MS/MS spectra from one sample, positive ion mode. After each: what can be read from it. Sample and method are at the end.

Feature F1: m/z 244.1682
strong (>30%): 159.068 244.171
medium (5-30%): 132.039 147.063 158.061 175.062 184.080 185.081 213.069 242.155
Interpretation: C16H22NO+; most likely C16H21NO as [M+H]+. No structure assigned. Class: Quinolines and derivatives. Eluted at 212 s.
Ranked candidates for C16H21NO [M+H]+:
HHQ, CCCCCCCc1cc(=O)c2ccccc2[nH]1: 0.22
2-(5-methylhexyl)-1H-quinolin-4-one, CC(C)CCCCc1cc(=O)c2ccccc2[nH]1: 0.04
something else: 0.74
Peaks:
m/z 244.171 precursor
m/z 158.061 C10H8NO+ (C6H14 lost)

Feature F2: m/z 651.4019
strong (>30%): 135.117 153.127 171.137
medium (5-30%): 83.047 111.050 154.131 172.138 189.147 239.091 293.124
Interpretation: The ion is C32H59O13+. Class: Fatty Acyls. Eluted at 298 s.
Peaks:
m/z 293.124 C12H21O8+
m/z 239.091 C12H15O5+
m/z 189.147 C10H21O3+
m/z 171.137 C10H19O2+
m/z 153.127 C10H17O+
m/z 135.117 C10H15+

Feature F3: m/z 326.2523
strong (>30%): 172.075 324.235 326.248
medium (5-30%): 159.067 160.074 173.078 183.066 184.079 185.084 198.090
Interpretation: C22H32NO+; most likely C22H31NO as [M+H]+. No structure assigned. Class: Quinolines and derivatives. Eluted at 308 s.
Ranked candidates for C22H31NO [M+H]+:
2-[(E)-tridec-4-enyl]-1H-quinolin-4-one, CCCCCCCCC=CCCCc1cc(=O)c2ccccc2[nH]1: 0.30
something else: 0.70
Peaks:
m/z 326.248 precursor
m/z 198.090 C13H12NO+
m/z 172.075 C11H10NO+
m/z 160.074 C10H10NO+

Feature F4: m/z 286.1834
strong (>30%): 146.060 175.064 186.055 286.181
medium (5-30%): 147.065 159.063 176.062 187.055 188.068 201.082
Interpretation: C18H24NO2+; most likely C18H23NO2 as [M+H]+. No structure assigned. Class: Quinolines and derivatives. Eluted at 395 s.
Ranked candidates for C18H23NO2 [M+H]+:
1-hydroxy-2-(non-1-en-1-yl)quinolin-4-one, CCCCCCCC=Cc1cc(=O)c2ccccc2n1O: 0.31
CCCCCCCC=Cc1[nH]c2ccccc2c(=O)c1O (in silico): 0.09
something else: 0.60
Peaks:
m/z 286.181 precursor
m/z 186.055 C11H8NO2+
m/z 146.060 C9H8NO+

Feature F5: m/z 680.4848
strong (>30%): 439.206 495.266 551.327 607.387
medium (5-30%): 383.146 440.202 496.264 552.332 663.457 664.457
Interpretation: The ion is C42H67NO4P+. Class: Organic phosphoric acids and derivatives. Eluted at 427 s.
Peaks:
m/z 663.457 C42H64O4P+ (NH3 lost)
m/z 607.387 C38H56O4P+ (C4H11N lost)
m/z 551.327 C34H48O4P+
m/z 496.264 C29H39NO4P+
m/z 495.266 C30H40O4P+
m/z 440.202 C25H31NO4P+
m/z 439.206 C26H32O4P+

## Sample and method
Sample origin: Pseudomonas aeruginosa
Acquired on: microTOF LC
Extract: ethyl acetate/methanol
Genotype: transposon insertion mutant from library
Strain: PA14
Study: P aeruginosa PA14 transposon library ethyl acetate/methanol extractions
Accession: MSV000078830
